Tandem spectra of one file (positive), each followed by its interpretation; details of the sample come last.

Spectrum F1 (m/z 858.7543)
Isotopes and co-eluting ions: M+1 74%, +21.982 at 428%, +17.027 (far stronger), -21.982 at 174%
+++ (above 50% of base peak):
561.4838 [C36H65O4+]	601.5150 [C39H69O4+]
++ (10-50%):
81.0694 [C6H9+]	95.0851 [C7H11+]	109.1006 [C8H13+]	121.1004 [C9H13+]	123.1161 [C9H15+]	337.2709 [C21H37O3+]	339.2870 [C21H39O3+]	559.4685 [C36H63O4+]	599.4993 [C39H67O4+]
+ (below 10%):
135.1162 [C10H15+]	149.1316 [C11H17+]	205.1936 [C15H25+]	263.2351 [C18H31O+]	265.2501 [C18H33O+]	602.5195	858.7559 [precursor]
Best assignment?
Level 3: TG 51:4 | C54H96O6 | [M+NH4]+. Retention 894 s. Collision energy 27.

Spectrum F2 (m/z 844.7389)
+++ (above 50% of base peak):
184.0720
++ (10-50%):
547.4679 [C35H63O4+]	599.4986 [C39H67O4+]
+ (below 10%):
81.0694	86.0958	95.0849 [C7H11+]	109.1005	124.9991	263.2348 [C18H31O+]	545.4530	571.4678 [C37H63O4+]	575.5005	601.5168
What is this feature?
Lipid: TG 50:4 (C53H94O6, [M+NH4]+). Only the total of carbons and double bonds is known. Retention 894 s. Collision energy 27.

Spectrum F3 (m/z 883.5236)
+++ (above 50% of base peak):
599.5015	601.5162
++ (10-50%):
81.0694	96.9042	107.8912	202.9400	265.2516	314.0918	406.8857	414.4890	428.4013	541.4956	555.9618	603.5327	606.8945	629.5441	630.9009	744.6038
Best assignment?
No annotation. Retention 895 s. Collision energy 27.

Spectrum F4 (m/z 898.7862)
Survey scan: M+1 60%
+++ (above 50% of base peak):
601.5148 [C39H69O4+]
++ (10-50%):
599.4993 [C39H67O4+]
+ (below 10%):
81.0694 [C6H9+]	95.0850 [C7H11+]	97.1007	107.0849	109.1006 [C8H13+]	121.1004 [C9H13+]	123.1161 [C9H15+]	135.1160 [C10H15+]	149.1315	161.1314	163.1470	245.2246	263.2350 [C18H31O+]	265.2507 [C18H33O+]	337.2712	339.2869
What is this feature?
[M+NH4]+ of TG 54:5, C57H100O6 (rule-based lipid annotation). Only the total of carbons and double bonds is known. Retention 896 s. Collision energy 27.

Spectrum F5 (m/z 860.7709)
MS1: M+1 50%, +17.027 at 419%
+++ (above 50% of base peak):
561.4839 [C36H65O4+]	563.4995 [C36H67O4+]	601.5150 [C39H69O4+]
++ (10-50%):
81.0695 [C6H9+]	95.0850 [C7H11+]	109.1006 [C8H13+]	121.1004 [C9H13+]	265.2507 [C18H33O+]	339.2869 [C21H39O3+]	575.4995 [C37H67O4+]	587.4993 [C38H67O4+]	603.5305 [C39H71O4+]
+ (below 10%):
83.0851 [C6H11+]	97.1007 [C7H13+]	123.1161 [C9H15+]	135.1160 [C10H15+]	149.1315 [C11H17+]	263.2351 [C18H31O+]
What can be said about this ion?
triacylglycerol; TG 51:3; C54H98O6; [M+NH4]+. Retention 896 s. Collision energy 27.

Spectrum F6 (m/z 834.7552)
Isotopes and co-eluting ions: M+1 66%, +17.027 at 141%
+++ (above 50% of base peak):
537.4839 [C34H65O4+]	561.4836 [C36H65O4+]	575.4994 [C37H67O4+]	577.5148 [C37H69O4+]
++ (10-50%):
81.0695 [C6H9+]	95.0850 [C7H11+]	109.1005 [C8H13+]	123.1160 [C9H15+]	313.2713 [C19H37O3+]	339.2867 [C21H39O3+]	535.4681 [C34H63O4+]	563.4987 [C36H67O4+]
+ (below 10%):
83.0851 [C6H11+]	121.1004 [C9H13+]	239.2352 [C16H31O+]	263.2351 [C18H31O+]	547.4685 [C35H63O4+]	589.5154 [C38H69O4+]
Best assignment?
[M+NH4]+ of TG 49:2, C52H96O6 (rule-based lipid annotation). Only the total of carbons and double bonds is known. Retention 896 s. Collision energy 27.

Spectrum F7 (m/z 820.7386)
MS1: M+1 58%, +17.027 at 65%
+++ (above 50% of base peak):
523.4683 [C33H63O4+]	547.4681 [C35H63O4+]	575.4992 [C37H67O4+]
++ (10-50%):
95.0850 [C7H11+]	109.1005 [C8H13+]	521.4525 [C33H61O4+]	549.4838 [C35H65O4+]
+ (below 10%):
81.0694 [C6H9+]	83.0851 [C6H11+]	97.1006 [C7H13+]	123.1160 [C9H15+]	137.1317 [C10H17+]	211.2041 [C14H27O+]	239.2352 [C16H31O+]	245.2245	263.2348 [C18H31O+]	577.5146 [C37H69O4+]	603.5292 [C39H71O4+]
What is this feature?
[M+NH4]+ of TG 48:2, C51H94O6 (rule-based lipid annotation). Only the total of carbons and double bonds is known. Retention 896 s. Collision energy 27.

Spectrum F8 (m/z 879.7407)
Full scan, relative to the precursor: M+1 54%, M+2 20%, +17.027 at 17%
+++ (above 50% of base peak):
879.7348 [precursor]
+ (below 10%):
81.0694 [C6H9+]	95.0850 [C7H11+]	265.2515 [C18H33O+]	575.4995	577.5141	578.5098	579.5154	580.5223	581.5280	582.5305	597.4812	599.4967	601.5151	604.5240	605.5275 [C40H70NaO2+]	606.5298	623.4966 [C39H68NaO4+]
Which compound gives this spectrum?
Ion C55H100NaO6+, likely [M+Na]+ of C55H100O6; structure open. Confidence 0.95. Retention 898 s. Collision energy 27.

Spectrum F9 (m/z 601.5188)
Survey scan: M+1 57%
+++ (above 50% of base peak):
601.5145 [precursor]
++ (10-50%):
81.0694 [C6H9+]	83.0851 [C6H11+]	95.0850 [C7H11+]	109.1005 [C8H13+]	121.1004 [C9H13+]	135.1159 [C10H15+]	265.2506 [C18H33O+]
+ (below 10%):
93.0695 [C7H9+]	97.1006 [C7H13+]	107.0849 [C8H11+]	111.1158 [C8H15+]	123.1161 [C9H15+]	149.1314 [C11H17+]	151.1467 [C11H19+]	175.1466 [C13H19+]	247.2401 [C18H31+]	263.2349 [C18H31O+]
What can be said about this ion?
Ion C39H69O4+, likely [M+H-H2O]+ of C39H70O5; structure open. Confidence 0.94. Retention 898 s. Collision energy 27.

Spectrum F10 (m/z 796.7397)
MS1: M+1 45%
+++ (above 50% of base peak):
523.4681 [C33H63O4+]
++ (10-50%):
551.4993 [C35H67O4+]
+ (below 10%):
81.0694	83.0850	85.1007	95.0850 [C7H11+]	97.1007	109.1005 [C8H13+]	123.1160	137.1314	211.2041 [C14H27O+]	239.2352 [C16H31O+]	495.4381	537.4837 [C34H65O4+]
Best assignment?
Level 3: TG 46:0 | C49H94O6 | [M+NH4]+. Retention 898 s. Collision energy 27.

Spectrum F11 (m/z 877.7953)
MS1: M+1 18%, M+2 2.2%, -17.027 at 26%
+++ (above 50% of base peak):
577.5070 [C32H69N2O6+]	578.5131 [C36H68NO4+]	579.5218	580.5247 [C36H70NO4+]	603.5216	604.5247 [C38H70NO4+]
++ (10-50%):
81.0695 [C6H9+]	95.0850 [C7H11+]	109.1006 [C8H13+]	575.4996	576.5031	602.5184
+ (below 10%):
83.0851 [C6H11+]	96.0884	97.1007 [C7H13+]	123.1161 [C9H15+]	266.2543	601.5150 [C34H69N2O6+]
Identity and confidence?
Composition C54H105N2O6+; not identified further. Another ion of the same compound would help confirm this. Confidence 0.94. Retention 899 s. Collision energy 27.

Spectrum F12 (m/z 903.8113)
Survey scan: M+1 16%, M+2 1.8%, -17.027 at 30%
+++ (above 50% of base peak):
603.5231 [C34H71N2O6+]	604.5293 [C38H70NO4+]	605.5374
++ (10-50%):
81.0695 [C6H9+]	95.0851 [C7H11+]	601.5112	602.5176	606.5404 [C38H72NO4+]
+ (below 10%):
83.0851 [C6H11+]	96.0884	97.1007 [C7H13+]	109.1006 [C8H13+]	121.1005 [C9H13+]	123.1161 [C9H15+]	135.1160 [C10H15+]	264.2385	265.2518 [C18H33O+]	266.2545
Annotation?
Composition C56H107N2O6+; not identified further. Another ion of the same compound would help confirm this. Confidence 0.97. Retention 901 s. Collision energy 27.

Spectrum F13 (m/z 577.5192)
+++ (above 50% of base peak):
577.5143 [precursor]
++ (10-50%):
81.0695 [C6H9+]	83.0850 [C6H11+]	95.0850 [C7H11+]	109.1005 [C8H13+]
+ (below 10%):
85.1005 [C6H13+]	89.0590	97.1006 [C7H13+]	111.1159 [C8H15+]	121.1002 [C9H13+]	123.1158 [C9H15+]	133.0848	135.1156 [C10H15+]	137.1315 [C10H17+]	149.1312 [C11H17+]	239.2354 [C16H31O+]	247.2405 [C18H31+]	265.2510 [C18H33O+]
Annotation?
Ion C37H69O4+, likely [M+H-H2O]+ of C37H70O5; structure open. Likely class: Glycerolipids. Confidence 0.94. Retention 901 s. Collision energy 27.

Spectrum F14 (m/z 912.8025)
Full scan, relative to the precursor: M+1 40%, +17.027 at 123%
+++ (above 50% of base peak):
599.4988 [C39H67O4+]	615.5304 [C40H71O4+]
++ (10-50%):
95.0850 [C7H11+]	263.2351 [C18H31O+]	601.5139 [C39H69O4+]
+ (below 10%):
80.0488 [C5H6N+]	81.0694 [C6H9+]	107.0846 [C8H11+]	109.1005 [C8H13+]	121.1002 [C9H13+]	123.1156 [C9H15+]	135.1155 [C10H15+]	149.1311 [C11H17+]	163.1465 [C12H19+]	245.2242 [C18H29+]	279.2661	597.4848	613.5153 [C40H69O4+]
Identity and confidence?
triacylglycerol; TG 55:5; C58H102O6; [M+NH4]+. Retention 901 s. Collision energy 27.

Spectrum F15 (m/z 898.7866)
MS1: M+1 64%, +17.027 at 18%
+++ (above 50% of base peak):
601.5149 [C39H69O4+]
++ (10-50%):
599.4993 [C39H67O4+]
+ (below 10%):
81.0695 [C6H9+]	95.0850 [C7H11+]	97.1006	107.0849	109.1006 [C8H13+]	121.1004 [C9H13+]	123.1161 [C9H15+]	135.1160 [C10H15+]	149.1315	163.1470	245.2247	263.2351 [C18H31O+]	265.2507 [C18H33O+]	319.2609	337.2714	339.2869
What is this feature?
triacylglycerol; TG 54:5; C57H100O6; [M+NH4]+. Retention 902 s. Collision energy 27.

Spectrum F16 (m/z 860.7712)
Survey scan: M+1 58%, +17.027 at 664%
+++ (above 50% of base peak):
561.4839 [C36H65O4+]	563.4995 [C36H67O4+]	601.5150 [C39H69O4+]
++ (10-50%):
81.0695 [C6H9+]	95.0850 [C7H11+]	109.1006 [C8H13+]	265.2507 [C18H33O+]	339.2869 [C21H39O3+]	575.4996 [C37H67O4+]	587.4995 [C38H67O4+]	603.5303 [C39H71O4+]
+ (below 10%):
83.0851 [C6H11+]	97.1007 [C7H13+]	121.1004 [C9H13+]	123.1161 [C9H15+]	135.1160 [C10H15+]	149.1315 [C11H17+]	263.2350 [C18H31O+]
What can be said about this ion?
Level 3: TG 51:3 | C54H98O6 | [M+NH4]+. Retention 903 s. Collision energy 27.

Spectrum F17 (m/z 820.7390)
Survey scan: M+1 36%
+++ (above 50% of base peak):
523.4683 [C33H63O4+]	547.4682 [C35H63O4+]	575.4995 [C37H67O4+]
++ (10-50%):
81.0695 [C6H9+]	95.0850 [C7H11+]	109.1005 [C8H13+]	211.2039 [C14H27O+]	521.4527 [C33H61O4+]	549.4835 [C35H65O4+]	577.5148 [C37H69O4+]
+ (below 10%):
83.0851 [C6H11+]	97.1006 [C7H13+]	123.1161 [C9H15+]	137.1315	239.2354 [C16H31O+]	245.2246	263.2353 [C18H31O+]	313.2712
What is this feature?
triacylglycerol; TG 48:2; C51H94O6; [M+NH4]+. Sum composition; the individual chains are not resolved. Retention 903 s. Collision energy 27.

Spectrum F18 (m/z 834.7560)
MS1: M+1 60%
+++ (above 50% of base peak):
537.4839 [C34H65O4+]	561.4837 [C36H65O4+]	575.4995 [C37H67O4+]	577.5150 [C37H69O4+]
++ (10-50%):
81.0695 [C6H9+]	95.0850 [C7H11+]	109.1005 [C8H13+]	313.2713 [C19H37O3+]	339.2867 [C21H39O3+]	535.4684 [C34H63O4+]	563.4986 [C36H67O4+]
+ (below 10%):
83.0851 [C6H11+]	121.1004 [C9H13+]	123.1160 [C9H15+]	239.2349 [C16H31O+]	547.4681 [C35H63O4+]	589.5154 [C38H69O4+]	603.5297 [C39H71O4+]
Which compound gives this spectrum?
[M+NH4]+ of TG 49:2, C52H96O6 (rule-based lipid annotation). Retention 903 s. Collision energy 27.

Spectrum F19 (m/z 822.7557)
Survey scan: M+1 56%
+++ (above 50% of base peak):
523.4684 [C33H63O4+]	549.4838 [C35H65O4+]	577.5150 [C37H69O4+]
++ (10-50%):
95.0850 [C7H11+]	551.4996 [C35H67O4+]
+ (below 10%):
81.0695 [C6H9+]	83.0851 [C6H11+]	85.1007	97.1007 [C7H13+]	109.1006 [C8H13+]	111.1162	121.1004	123.1161 [C9H15+]	135.1159	137.1317	211.2042 [C14H27O+]	239.2352 [C16H31O+]	265.2507 [C18H33O+]
Annotation?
Level 3: TG 48:1 | C51H96O6 | [M+NH4]+. Retention 904 s. Collision energy 27.

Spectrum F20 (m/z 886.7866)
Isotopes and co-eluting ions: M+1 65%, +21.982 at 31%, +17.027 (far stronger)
+++ (above 50% of base peak):
589.5149 [C38H69O4+]
++ (10-50%):
95.0851 [C7H11+]	587.4993 [C38H67O4+]	599.4993 [C39H67O4+]	601.5150 [C39H69O4+]
+ (below 10%):
81.0695 [C6H9+]	83.0851	97.1007 [C7H13+]	109.1006 [C8H13+]	121.1005 [C9H13+]	123.1160 [C9H15+]	135.1159 [C10H15+]	137.1315	149.1315	245.2245	263.2351 [C18H31O+]	265.2509	603.5298
What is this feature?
triacylglycerol; TG 53:4; C56H100O6; [M+NH4]+. Only the total of carbons and double bonds is known. Retention 904 s. Collision energy 27.

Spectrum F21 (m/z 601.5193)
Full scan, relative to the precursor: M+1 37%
+++ (above 50% of base peak):
601.5147 [precursor]
++ (10-50%):
81.0695 [C6H9+]	95.0851 [C7H11+]	109.1005 [C8H13+]
+ (below 10%):
83.0848 [C6H11+]	93.0693 [C7H9+]	97.1004 [C7H13+]	107.0848 [C8H11+]	121.1001 [C9H13+]	123.1159 [C9H15+]	133.1003 [C10H13+]	135.1156 [C10H15+]	149.1311 [C11H17+]	151.1471 [C11H19+]	245.2244 [C18H29+]	247.2410 [C18H31+]	263.2359 [C18H31O+]	265.2505 [C18H33O+]
Identity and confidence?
Ion C39H69O4+, likely [M+H-H2O]+ of C39H70O5; structure open. Confidence 0.93. Retention 905 s. Collision energy 27.

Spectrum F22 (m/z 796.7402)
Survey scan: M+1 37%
+++ (above 50% of base peak):
523.4684 [C33H63O4+]
++ (10-50%):
551.4993 [C35H67O4+]
+ (below 10%):
81.0694	83.0849	85.1006	95.0851 [C7H11+]	97.1005	109.1004 [C8H13+]	123.1160	211.2041	239.2350 [C16H31O+]	495.4386	537.4846 [C34H65O4+]
What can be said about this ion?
Lipid: TG 46:0 (C49H94O6, [M+NH4]+). Retention 905 s. Collision energy 27.

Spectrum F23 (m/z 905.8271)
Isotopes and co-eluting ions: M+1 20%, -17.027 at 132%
+++ (above 50% of base peak):
604.5322	605.5374	606.5411 [C38H72NO4+]
++ (10-50%):
95.0851 [C7H11+]	602.5186	603.5248 [C34H71N2O6+]	607.5529	608.5559 [C38H74NO4+]
+ (below 10%):
81.0695 [C6H9+]	83.0851 [C6H11+]	97.1007 [C7H13+]	109.1006 [C8H13+]	121.1005 [C9H13+]	135.1160 [C10H15+]	265.2514 [C18H33O+]	266.2542	601.5149 [C34H69N2O6+]	623.4963 [C36H67N2O6+]
Which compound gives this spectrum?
Composition C56H109N2O6+; not identified further. Another ion of the same compound would help confirm this. Confidence 0.98. Retention 906 s. Collision energy 27.

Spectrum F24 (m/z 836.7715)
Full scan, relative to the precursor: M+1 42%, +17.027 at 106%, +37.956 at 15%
+++ (above 50% of base peak):
537.4840 [C34H65O4+]	563.4995 [C36H67O4+]	577.5150 [C37H69O4+]
++ (10-50%):
95.0850 [C7H11+]	549.4839 [C35H65O4+]
+ (below 10%):
81.0690 [C6H9+]	83.0851 [C6H11+]	97.1007 [C7H13+]	109.1006 [C8H13+]	123.1161 [C9H15+]	225.2197 [C15H29O+]	239.2352 [C16H31O+]	265.2507 [C18H33O+]	535.4691 [C34H63O4+]	551.4999 [C35H67O4+]	565.5152 [C36H69O4+]	579.5280 [C37H71O4+]	591.5306 [C38H71O4+]
Annotation?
Level 3: TG 49:1 | C52H98O6 | [M+NH4]+. Sum composition; the individual chains are not resolved. Retention 906 s. Collision energy 27.

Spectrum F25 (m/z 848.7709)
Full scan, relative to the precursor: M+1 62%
+++ (above 50% of base peak):
551.4996 [C35H67O4+]	575.4996 [C37H67O4+]
++ (10-50%):
549.4841 [C35H65O4+]
+ (below 10%):
81.0695 [C6H9+]	83.0851	95.0850 [C7H11+]	97.1007	109.1006 [C8H13+]	123.1161 [C9H15+]	137.1316	239.2352 [C16H31O+]	263.2351 [C18H31O+]	313.2714	547.4686	577.5153 [C37H69O4+]	603.5306 [C39H71O4+]
Best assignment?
Level 3: TG 50:2 | C53H98O6 | [M+NH4]+. Retention 907 s. Collision energy 27.

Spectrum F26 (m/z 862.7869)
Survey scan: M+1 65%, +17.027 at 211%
+++ (above 50% of base peak):
563.4995 [C36H67O4+]	565.5151 [C36H69O4+]	589.5150 [C38H69O4+]
++ (10-50%):
81.0695 [C6H9+]	95.0850 [C7H11+]	109.1006 [C8H13+]	561.4838 [C36H65O4+]	575.4996 [C37H67O4+]	577.5151 [C37H69O4+]	603.5304 [C39H71O4+]	605.5460 [C39H73O4+]
+ (below 10%):
83.0851 [C6H11+]	97.1006 [C7H13+]	121.1005 [C9H13+]	123.1161 [C9H15+]	135.1160 [C10H15+]	263.2350 [C18H31O+]	265.2508 [C18H33O+]
Identity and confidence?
[M+NH4]+ of TG 51:2, C54H100O6 (rule-based lipid annotation). Sum composition; the individual chains are not resolved. Retention 908 s. Collision energy 27.

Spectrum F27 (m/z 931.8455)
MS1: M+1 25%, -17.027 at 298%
+++ (above 50% of base peak):
603.5217	631.5538 [C36H75N2O6+]	632.5612 [C40H74NO4+]	633.5681	634.5721 [C40H76NO4+]
++ (10-50%):
81.0694 [C6H9+]	95.0850 [C7H11+]	96.0884	109.1005 [C8H13+]	121.1004 [C9H13+]	600.5016	601.5075 [C34H69N2O6+]	602.5162	604.5250 [C38H70NO4+]	630.5493
+ (below 10%):
123.1159 [C9H15+]	135.1157 [C10H15+]	264.2384
Which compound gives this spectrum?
Composition C58H111N2O6+; not identified further. Another ion of the same compound would help confirm this. Confidence 0.98. Retention 908 s. Collision energy 27.

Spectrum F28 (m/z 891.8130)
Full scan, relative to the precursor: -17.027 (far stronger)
+++ (above 50% of base peak):
591.5280	592.5333	604.5326
++ (10-50%):
95.0850 [C7H11+]	593.5374	594.5406	603.5274
+ (below 10%):
81.0694	83.0850	97.1006 [C7H13+]	109.1005 [C8H13+]	121.1003 [C9H13+]	123.1158 [C9H15+]	135.1158 [C10H15+]	265.2513 [C18H33O+]	266.2541	590.5172	602.5178
Identity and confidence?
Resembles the [M+NH4]+ spectrum of TG 51:2 (m/z 862.7858); the precursor differs by +CH3N. That gives C55H103NO6 ([M+NH4]+). The formula is firmer than the structure. Retention 909 s. Collision energy 27.

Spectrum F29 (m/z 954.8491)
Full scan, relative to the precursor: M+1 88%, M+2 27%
+++ (above 50% of base peak):
599.4988 [C39H67O4+]	657.5768 [C43H77O4+]
++ (10-50%):
81.0694 [C6H9+]	95.0850 [C7H11+]	263.2348 [C18H31O+]	655.5608 [C43H75O4+]
+ (below 10%):
97.1006 [C7H13+]	109.1005 [C8H13+]	121.1004 [C9H13+]	122.0804 [C4H12NO3+]	123.1160 [C9H15+]	135.1158 [C10H15+]	149.1312	245.2245	321.3125 [C22H41O+]	601.5142 [C39H69O4+]	627.5305	659.5922 [C43H79O4+]
Which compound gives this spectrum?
Level 3: TG 58:5 | C61H108O6 | [M+NH4]+. Sum composition; the individual chains are not resolved. Retention 909 s. Collision energy 27.

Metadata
Sample origin: Helicoverpa armigera
MS platform: Thermo Fusion Tribrid Orbitrap
Treatment: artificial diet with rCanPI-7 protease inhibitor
Material: whole larvae
Medium: artificial diet
Method: positive mode
Time: early response (0.5-6 h)
This injection: sample source: Early
Title: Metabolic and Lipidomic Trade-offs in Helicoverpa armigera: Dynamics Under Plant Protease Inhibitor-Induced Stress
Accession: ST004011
